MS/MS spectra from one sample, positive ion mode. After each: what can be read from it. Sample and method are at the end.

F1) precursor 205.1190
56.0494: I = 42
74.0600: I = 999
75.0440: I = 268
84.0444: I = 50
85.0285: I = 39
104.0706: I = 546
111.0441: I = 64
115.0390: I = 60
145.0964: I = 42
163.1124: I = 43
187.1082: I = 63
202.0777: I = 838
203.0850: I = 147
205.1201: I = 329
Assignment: Ion C8H17N2O4+, likely [M+H]+ of C8H16N2O4; structure open. Class: Carboxylic acids and derivatives. (p = 0.99). Retention time: 62 s.
Candidates for C8H16N2O4 [M+H]+, with the chance of each: COC(=O)C(C)NC(=O)C(N)C(C)O (in silico) 0.14; something else 0.86
Fragment ions: m/z 56.0494 C3H6N+; m/z 74.0600 C3H8NO+; m/z 75.0440 C3H7O2+; m/z 84.0444 C4H6NO+; m/z 104.0706 C4H10NO2+; m/z 111.0441 C6H7O2+; m/z 115.0390 C5H7O3+; m/z 145.0964 C6H13N2O2+; m/z 187.1082 C8H15N2O3+; m/z 205.1201 C8H17N2O4+ (precursor)

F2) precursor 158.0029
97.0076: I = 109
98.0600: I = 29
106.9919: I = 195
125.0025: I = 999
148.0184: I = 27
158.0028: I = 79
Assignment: No annotation. Retention time: 66 s.

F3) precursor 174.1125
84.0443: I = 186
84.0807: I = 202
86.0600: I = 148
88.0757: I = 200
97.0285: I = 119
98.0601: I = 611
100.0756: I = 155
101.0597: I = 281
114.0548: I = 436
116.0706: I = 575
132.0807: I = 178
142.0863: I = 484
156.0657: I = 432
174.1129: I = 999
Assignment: Ion formula C8H16NO3+; adduct and structure open. (p = 1.00). Retention time: 67 s.
Fragment ions: m/z 84.0443 C4H6NO+; m/z 84.0807 C5H10N+; m/z 86.0600 C4H8NO+; m/z 88.0757 C4H10NO+; m/z 97.0285 C5H5O2+; m/z 98.0601 C5H8NO+; m/z 100.0756 C5H10NO+; m/z 101.0597 C5H9O2+; m/z 114.0548 C5H8NO2+; m/z 116.0706 C5H10NO2+; m/z 142.0863 C7H12NO2+; m/z 174.1129 C8H16NO3+ (precursor)

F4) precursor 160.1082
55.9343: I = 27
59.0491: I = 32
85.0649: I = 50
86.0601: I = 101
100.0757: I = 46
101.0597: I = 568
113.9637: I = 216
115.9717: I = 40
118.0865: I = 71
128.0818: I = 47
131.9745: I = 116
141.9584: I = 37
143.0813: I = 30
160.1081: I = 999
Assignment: Ion C6H14N3O2+, likely [M+H]+ of C6H13N3O2; structure open. Class: Carboxylic acids and derivatives. (p = 0.97). Retention time: 73 s.
Candidates for C6H13N3O2 [M+H]+, with the chance of each: Guanidinobutyric acid methyl ester, COC(=O)CCCNC(=N)N 0.35; something else 0.65
Fragment ions: m/z 59.0491 C3H7O+; m/z 85.0649 C5H9O+; m/z 86.0601 C4H8NO+; m/z 100.0757 C5H10NO+; m/z 101.0597 C5H9O2+; m/z 118.0865 C5H12NO2+; m/z 128.0818 C5H10N3O+; m/z 143.0813 C6H11N2O2+; m/z 160.1081 C6H14N3O2+ (precursor)

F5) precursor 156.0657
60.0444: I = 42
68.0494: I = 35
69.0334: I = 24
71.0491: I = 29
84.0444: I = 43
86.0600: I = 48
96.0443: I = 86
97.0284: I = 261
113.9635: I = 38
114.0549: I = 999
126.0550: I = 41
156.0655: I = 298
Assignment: Ion formula C7H10NO3+; adduct and structure open. (p = 0.99). Retention time: 73 s.
Fragment ions: m/z 60.0444 C2H6NO+; m/z 84.0444 C4H6NO+; m/z 86.0600 C4H8NO+; m/z 96.0443 C5H6NO+; m/z 97.0284 C5H5O2+; m/z 114.0549 C5H8NO2+; m/z 126.0550 C6H8NO2+; m/z 156.0655 C7H10NO3+ (precursor)

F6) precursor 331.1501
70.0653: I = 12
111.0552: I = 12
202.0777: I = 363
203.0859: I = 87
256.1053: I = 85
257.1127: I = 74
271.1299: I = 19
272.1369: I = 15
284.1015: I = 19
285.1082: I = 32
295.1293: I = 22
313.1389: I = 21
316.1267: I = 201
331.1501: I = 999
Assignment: Unknown. Retention time: 74 s.

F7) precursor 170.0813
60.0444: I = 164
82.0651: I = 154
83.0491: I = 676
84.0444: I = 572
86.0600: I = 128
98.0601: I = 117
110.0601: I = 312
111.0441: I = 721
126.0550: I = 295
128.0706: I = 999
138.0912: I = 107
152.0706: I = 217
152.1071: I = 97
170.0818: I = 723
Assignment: Ion formula C8H12NO3+; adduct and structure open. Possibly formed in the source. (p = 1.00). Retention time: 75 s.
Fragment ions: m/z 60.0444 C2H6NO+; m/z 82.0651 C5H8N+; m/z 83.0491 C5H7O+; m/z 84.0444 C4H6NO+; m/z 86.0600 C4H8NO+; m/z 98.0601 C5H8NO+; m/z 110.0601 C6H8NO+; m/z 111.0441 C6H7O2+; m/z 126.0550 C6H8NO2+; m/z 128.0706 C6H10NO2+; m/z 152.0706 C8H10NO2+; m/z 170.0818 C8H12NO3+ (precursor)

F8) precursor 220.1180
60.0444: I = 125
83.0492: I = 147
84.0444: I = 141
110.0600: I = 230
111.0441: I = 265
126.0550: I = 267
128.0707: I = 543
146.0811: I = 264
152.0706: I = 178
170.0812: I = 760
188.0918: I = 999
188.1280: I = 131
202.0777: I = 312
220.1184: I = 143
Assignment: Ion C9H18NO5+, likely [M+H]+ of C9H17NO5; structure open. Class: Organooxygen compounds. (p = 0.96). Retention time: 77 s.
Fragment ions: m/z 60.0444 C2H6NO+; m/z 83.0492 C5H7O+; m/z 84.0444 C4H6NO+; m/z 110.0600 C6H8NO+; m/z 111.0441 C6H7O2+; m/z 126.0550 C6H8NO2+; m/z 128.0707 C6H10NO2+; m/z 146.0811 C6H12NO3+; m/z 152.0706 C8H10NO2+; m/z 170.0812 C8H12NO3+; m/z 188.0918 C8H14NO4+; m/z 220.1184 C9H18NO5+ (precursor)

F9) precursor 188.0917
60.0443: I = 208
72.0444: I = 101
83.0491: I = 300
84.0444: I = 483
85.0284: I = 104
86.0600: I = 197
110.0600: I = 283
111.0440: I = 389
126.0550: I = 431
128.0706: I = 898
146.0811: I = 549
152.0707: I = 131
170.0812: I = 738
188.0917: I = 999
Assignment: Ion formula C8H14NO4+; adduct and structure open. Class: Organooxygen compounds. Possibly formed in the source. (p = 1.00). Retention time: 77 s.
Fragment ions: m/z 60.0443 C2H6NO+; m/z 72.0444 C3H6NO+; m/z 83.0491 C5H7O+; m/z 84.0444 C4H6NO+; m/z 85.0284 C4H5O2+; m/z 86.0600 C4H8NO+; m/z 110.0600 C6H8NO+; m/z 111.0440 C6H7O2+; m/z 126.0550 C6H8NO2+; m/z 128.0706 C6H10NO2+; m/z 146.0811 C6H12NO3+; m/z 152.0707 C8H10NO2+; m/z 170.0812 C8H12NO3+; m/z 188.0917 C8H14NO4+ (precursor)

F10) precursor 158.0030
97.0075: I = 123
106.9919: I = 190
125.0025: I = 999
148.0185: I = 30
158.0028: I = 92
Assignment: Unknown. Retention time: 78 s.

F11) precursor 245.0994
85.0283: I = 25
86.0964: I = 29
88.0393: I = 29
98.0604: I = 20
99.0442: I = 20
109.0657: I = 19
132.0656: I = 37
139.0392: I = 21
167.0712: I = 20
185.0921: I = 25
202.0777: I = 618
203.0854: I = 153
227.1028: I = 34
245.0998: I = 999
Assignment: No annotation. Retention time: 79 s.

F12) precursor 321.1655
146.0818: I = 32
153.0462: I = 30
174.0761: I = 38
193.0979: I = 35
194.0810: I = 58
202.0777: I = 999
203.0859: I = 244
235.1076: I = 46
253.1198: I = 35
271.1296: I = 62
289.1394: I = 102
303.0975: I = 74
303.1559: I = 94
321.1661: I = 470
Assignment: No confident match or formula. Retention time: 80 s.

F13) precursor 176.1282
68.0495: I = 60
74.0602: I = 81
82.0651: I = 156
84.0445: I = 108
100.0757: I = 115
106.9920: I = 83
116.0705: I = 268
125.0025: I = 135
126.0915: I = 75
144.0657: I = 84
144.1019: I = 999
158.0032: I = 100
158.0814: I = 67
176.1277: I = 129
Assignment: Ion C8H18NO3+, likely [M+H]+ of C8H17NO3; structure open. (p = 0.98). Retention time: 80 s.
Fragment ions: m/z 68.0495 C4H6N+; m/z 74.0602 C3H8NO+; m/z 82.0651 C5H8N+; m/z 84.0445 C4H6NO+; m/z 100.0757 C5H10NO+; m/z 116.0705 C5H10NO2+; m/z 126.0915 C7H12NO+; m/z 144.1019 C7H14NO2+; m/z 176.1277 C8H18NO3+ (precursor)

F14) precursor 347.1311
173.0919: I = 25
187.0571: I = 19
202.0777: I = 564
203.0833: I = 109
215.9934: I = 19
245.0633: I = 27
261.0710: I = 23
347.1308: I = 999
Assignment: Unassigned. Retention time: 88 s.

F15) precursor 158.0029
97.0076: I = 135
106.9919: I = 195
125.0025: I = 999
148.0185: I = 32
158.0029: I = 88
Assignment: Unassigned. Retention time: 90 s.

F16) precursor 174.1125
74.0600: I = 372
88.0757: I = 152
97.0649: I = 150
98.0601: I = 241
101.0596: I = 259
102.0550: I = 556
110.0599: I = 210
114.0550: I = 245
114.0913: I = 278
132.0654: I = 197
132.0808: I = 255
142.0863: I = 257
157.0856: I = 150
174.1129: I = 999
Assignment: Ion formula C8H16NO3+; adduct and structure open. (p = 0.99). Retention time: 91 s.
Fragment ions: m/z 74.0600 C3H8NO+; m/z 88.0757 C4H10NO+; m/z 97.0649 C6H9O+; m/z 98.0601 C5H8NO+; m/z 101.0596 C5H9O2+; m/z 102.0550 C4H8NO2+; m/z 110.0599 C6H8NO+; m/z 114.0550 C5H8NO2+; m/z 114.0913 C6H12NO+; m/z 132.0654 C5H10NO3+; m/z 142.0863 C7H12NO2+; m/z 157.0856 C8H13O3+; m/z 174.1129 C8H16NO3+ (precursor)

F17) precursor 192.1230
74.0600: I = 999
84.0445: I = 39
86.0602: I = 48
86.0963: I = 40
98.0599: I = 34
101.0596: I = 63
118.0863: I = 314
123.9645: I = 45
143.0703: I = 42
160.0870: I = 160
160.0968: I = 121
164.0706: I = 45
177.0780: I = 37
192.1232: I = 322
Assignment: Ion formula C8H18NO4+; adduct and structure open. (p = 0.99). Retention time: 92 s.
Fragment ions: m/z 74.0600 C3H8NO+; m/z 86.0602 C4H8NO+; m/z 86.0963 C5H12N+; m/z 101.0596 C5H9O2+; m/z 118.0863 C5H12NO2+; m/z 143.0703 C7H11O3+; m/z 160.0968 C7H14NO3+; m/z 192.1232 C8H18NO4+ (precursor)

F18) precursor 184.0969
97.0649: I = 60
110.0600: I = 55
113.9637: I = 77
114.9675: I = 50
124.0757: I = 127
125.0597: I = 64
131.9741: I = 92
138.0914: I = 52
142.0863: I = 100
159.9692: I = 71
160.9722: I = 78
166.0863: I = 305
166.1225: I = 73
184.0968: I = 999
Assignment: Ion formula C9H14NO3+; adduct and structure open. (p = 1.00). Retention time: 95 s.
Fragment ions: m/z 97.0649 C6H9O+; m/z 110.0600 C6H8NO+; m/z 124.0757 C7H10NO+; m/z 125.0597 C7H9O2+; m/z 138.0914 C8H12NO+; m/z 142.0863 C7H12NO2+; m/z 166.0863 C9H12NO2+; m/z 184.0968 C9H14NO3+ (precursor)

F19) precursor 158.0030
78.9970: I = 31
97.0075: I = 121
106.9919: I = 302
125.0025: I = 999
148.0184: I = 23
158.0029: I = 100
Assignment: Unassigned. Retention time: 96 s.

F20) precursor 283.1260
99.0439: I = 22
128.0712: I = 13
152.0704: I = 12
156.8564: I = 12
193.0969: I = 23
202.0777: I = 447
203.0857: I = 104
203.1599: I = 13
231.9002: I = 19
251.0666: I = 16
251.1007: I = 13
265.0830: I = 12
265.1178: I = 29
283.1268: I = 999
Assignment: No confident match or formula. Retention time: 98 s.

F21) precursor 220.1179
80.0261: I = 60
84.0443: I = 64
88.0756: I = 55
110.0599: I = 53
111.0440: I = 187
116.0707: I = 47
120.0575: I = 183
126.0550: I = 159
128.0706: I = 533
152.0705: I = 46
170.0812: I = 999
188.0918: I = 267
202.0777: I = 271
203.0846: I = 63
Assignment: Ion C9H18NO5+, likely [M+H]+ of C9H17NO5; structure open. Class: Organooxygen compounds. (p = 0.97). Retention time: 99 s.
Fragment ions: m/z 84.0443 C4H6NO+; m/z 88.0756 C4H10NO+; m/z 110.0599 C6H8NO+; m/z 111.0440 C6H7O2+; m/z 116.0707 C5H10NO2+; m/z 120.0575 C8H8O+•; m/z 126.0550 C6H8NO2+; m/z 128.0706 C6H10NO2+; m/z 152.0705 C8H10NO2+; m/z 170.0812 C8H12NO3+; m/z 188.0918 C8H14NO4+

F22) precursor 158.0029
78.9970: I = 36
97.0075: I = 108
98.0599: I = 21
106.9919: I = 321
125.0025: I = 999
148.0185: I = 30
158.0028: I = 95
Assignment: Unassigned. Retention time: 102 s.

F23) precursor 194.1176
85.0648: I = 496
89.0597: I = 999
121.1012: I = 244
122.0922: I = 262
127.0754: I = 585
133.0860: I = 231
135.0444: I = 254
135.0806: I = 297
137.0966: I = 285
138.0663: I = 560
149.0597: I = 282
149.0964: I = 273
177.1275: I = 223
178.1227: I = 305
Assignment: Ion formula C11H16NO2+; adduct and structure open. (p = 0.95). Retention time: 104 s.
Fragment ions: m/z 85.0648 C5H9O+; m/z 121.1012 C9H13+; m/z 127.0754 C7H11O2+; m/z 135.0444 C8H7O2+; m/z 135.0806 C9H11O+; m/z 137.0966 C9H13O+; m/z 149.0597 C9H9O2+; m/z 149.0964 C10H13O+

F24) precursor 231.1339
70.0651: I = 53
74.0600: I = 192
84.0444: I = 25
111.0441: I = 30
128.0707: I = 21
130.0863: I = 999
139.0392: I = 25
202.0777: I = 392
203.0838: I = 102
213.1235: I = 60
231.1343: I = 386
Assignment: Ion C10H19N2O4+, likely [M+H]+ of C10H18N2O4; structure open. Class: Carboxylic acids and derivatives. (p = 0.96). Retention time: 106 s.
Candidates for C10H18N2O4 [M+H]+, with the chance of each: COC(=O)C1CCCN1C(=O)C(N)C(C)O (in silico) 0.08; CC(O)C(N)C(=O)N1CCCCC1C(=O)O 0.04; something else 0.88
Fragment ions: m/z 70.0651 C4H8N+; m/z 74.0600 C3H8NO+; m/z 130.0863 C6H12NO2+; m/z 213.1235 C10H17N2O3+; m/z 231.1343 C10H19N2O4+ (precursor)

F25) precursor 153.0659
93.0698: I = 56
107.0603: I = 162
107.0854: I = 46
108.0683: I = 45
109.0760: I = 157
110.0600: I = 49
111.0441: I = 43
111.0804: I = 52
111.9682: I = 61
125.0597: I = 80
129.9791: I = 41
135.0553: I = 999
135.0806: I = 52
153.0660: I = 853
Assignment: Ion formula C7H9N2O2+; adduct and structure open. (p = 1.00). Retention time: 106 s.
Fragment ions: m/z 107.0603 C6H7N2+; m/z 109.0760 C6H9N2+; m/z 110.0600 C6H8NO+; m/z 111.0441 C6H7O2+; m/z 135.0553 C7H7N2O+; m/z 153.0660 C7H9N2O2+ (precursor)

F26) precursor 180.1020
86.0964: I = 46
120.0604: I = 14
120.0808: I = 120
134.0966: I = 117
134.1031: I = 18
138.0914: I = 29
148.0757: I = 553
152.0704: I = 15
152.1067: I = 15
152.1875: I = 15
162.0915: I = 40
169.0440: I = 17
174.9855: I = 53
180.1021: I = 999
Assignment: Ion C10H14NO2+, likely [M+H]+ of C10H13NO2; structure open. (p = 0.75). Retention time: 107 s.
Fragment ions: m/z 120.0808 C8H10N+; m/z 134.0966 C9H12N+; m/z 138.0914 C8H12NO+; m/z 148.0757 C9H10NO+; m/z 162.0915 C10H12NO+; m/z 180.1021 C10H14NO2+ (precursor)

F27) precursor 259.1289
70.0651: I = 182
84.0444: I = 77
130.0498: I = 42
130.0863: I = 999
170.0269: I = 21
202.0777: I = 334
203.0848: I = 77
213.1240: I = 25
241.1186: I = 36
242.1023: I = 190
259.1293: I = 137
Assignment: Ion C11H19N2O5+, likely [M+H]+ of C11H18N2O5; structure open. Class: Carboxylic acids and derivatives. (p = 0.96). Retention time: 108 s.
Candidates for C11H18N2O5 [M+H]+, with the chance of each: COC(=O)C1CCCN1C(=O)CCC(N)C(=O)O (in silico) 0.14; something else 0.86
Fragment ions: m/z 70.0651 C4H8N+; m/z 84.0444 C4H6NO+; m/z 130.0498 C5H8NO3+; m/z 130.0863 C6H12NO2+; m/z 242.1023 C11H16NO5+; m/z 259.1293 C11H19N2O5+ (precursor)

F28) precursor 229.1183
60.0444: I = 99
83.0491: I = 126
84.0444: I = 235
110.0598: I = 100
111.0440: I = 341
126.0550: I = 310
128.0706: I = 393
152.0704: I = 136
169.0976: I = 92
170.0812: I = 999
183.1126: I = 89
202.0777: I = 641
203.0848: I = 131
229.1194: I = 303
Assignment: Ion formula C10H17N2O4+; adduct and structure open. (p = 0.99). Retention time: 109 s.
Candidates for C10H16N2O4 [M+H]+, with the chance of each: CC(=O)NC1COC2C(NC(C)=O)COC12 0.16; something else 0.84
Fragment ions: m/z 60.0444 C2H6NO+; m/z 83.0491 C5H7O+; m/z 84.0444 C4H6NO+; m/z 110.0598 C6H8NO+; m/z 111.0440 C6H7O2+; m/z 126.0550 C6H8NO2+; m/z 128.0706 C6H10NO2+; m/z 152.0704 C8H10NO2+; m/z 169.0976 C8H13N2O2+; m/z 170.0812 C8H12NO3+; m/z 183.1126 C9H15N2O2+; m/z 229.1194 C10H17N2O4+ (precursor)

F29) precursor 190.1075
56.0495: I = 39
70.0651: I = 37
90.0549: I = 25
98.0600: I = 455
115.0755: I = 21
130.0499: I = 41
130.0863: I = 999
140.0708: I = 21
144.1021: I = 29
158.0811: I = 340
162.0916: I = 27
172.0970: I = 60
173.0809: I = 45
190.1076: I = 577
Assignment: Ion formula C8H16NO4+; adduct and structure open. Class: Carboxylic acids and derivatives. (p = 0.99). Retention time: 109 s.
Fragment ions: m/z 98.0600 C5H8NO+; m/z 130.0499 C5H8NO3+; m/z 130.0863 C6H12NO2+; m/z 158.0811 C7H12NO3+; m/z 172.0970 C8H14NO3+; m/z 173.0809 C8H13O4+; m/z 190.1076 C8H16NO4+ (precursor)

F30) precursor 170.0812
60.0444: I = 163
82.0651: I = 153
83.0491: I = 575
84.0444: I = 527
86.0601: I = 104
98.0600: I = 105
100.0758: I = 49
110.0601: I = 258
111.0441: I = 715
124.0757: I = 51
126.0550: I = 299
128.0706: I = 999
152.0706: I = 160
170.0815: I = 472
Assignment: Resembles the [M+H]+ spectrum of 2-Acetamidophenol (CC(=O)Nc1ccccc1O, m/z 152.0706); the precursor differs by +H2O. (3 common, 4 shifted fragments) Ion formula C8H12NO3+. Treat the relationship as a lead only. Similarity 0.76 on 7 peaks. May be an in-source fragment of F28. Retention time: 112 s.
Fragment ions: m/z 82.0651 C5H8N+; m/z 83.0491 C5H7O+; m/z 98.0600 C5H8NO+; m/z 100.0758 C5H10NO+; m/z 110.0601 C6H8NO+; m/z 111.0441 C6H7O2+; m/z 128.0706 C6H10NO2+; m/z 152.0706 C8H10NO2+; m/z 170.0815 C8H12NO3+ (precursor)

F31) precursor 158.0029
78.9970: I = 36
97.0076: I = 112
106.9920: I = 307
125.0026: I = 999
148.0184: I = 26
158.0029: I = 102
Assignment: Unassigned. Retention time: 114 s.

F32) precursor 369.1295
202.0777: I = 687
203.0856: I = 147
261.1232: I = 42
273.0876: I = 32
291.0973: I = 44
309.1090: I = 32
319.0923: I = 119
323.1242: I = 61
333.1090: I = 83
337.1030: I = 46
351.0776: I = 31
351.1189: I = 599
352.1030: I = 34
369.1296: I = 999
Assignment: C16H21N2O8+ fits the precursor and fragments; [M+H]+ of C16H20N2O8. Structure not assigned. Retention time: 116 s.
Fragment ions: m/z 261.1232 C14H17N2O3+; m/z 273.0876 C14H13N2O4+; m/z 291.0973 C14H15N2O5+; m/z 309.1090 C14H17N2O6+; m/z 319.0923 C15H15N2O6+; m/z 323.1242 C15H19N2O6+; m/z 333.1090 C16H17N2O6+; m/z 337.1030 C15H17N2O7+; m/z 351.1189 C16H19N2O7+; m/z 352.1030 C16H18NO8+; m/z 369.1296 C16H21N2O8+ (precursor)

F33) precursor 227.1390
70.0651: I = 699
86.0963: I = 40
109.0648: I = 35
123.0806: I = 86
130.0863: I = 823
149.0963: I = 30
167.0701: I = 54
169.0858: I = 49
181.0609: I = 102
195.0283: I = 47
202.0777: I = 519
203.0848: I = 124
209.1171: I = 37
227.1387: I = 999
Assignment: Ion C11H19N2O3+, likely [M+H]+ of C11H18N2O3; structure open. Class: Carboxylic acids and derivatives. (p = 0.98). Retention time: 119 s.
Fragment ions: m/z 70.0651 C4H8N+; m/z 86.0963 C5H12N+; m/z 109.0648 C7H9O+; m/z 123.0806 C8H11O+; m/z 130.0863 C6H12NO2+; m/z 167.0701 C9H11O3+; m/z 169.0858 C9H13O3+; m/z 227.1387 C11H19N2O3+ (precursor)

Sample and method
Listed for the study as a whole: Synechococcus, environmental samples
Mass spectrometer: Orbitrap Exploris 480
Preparation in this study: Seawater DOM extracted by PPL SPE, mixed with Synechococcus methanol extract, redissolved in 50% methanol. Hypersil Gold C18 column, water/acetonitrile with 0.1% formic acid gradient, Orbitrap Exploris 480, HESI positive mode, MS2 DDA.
Material: DOM extract with medium algal extract (15 ug)
Method: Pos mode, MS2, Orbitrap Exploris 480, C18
Project: DOM Interlab Ring Trial LCMS - Lab 26
Repository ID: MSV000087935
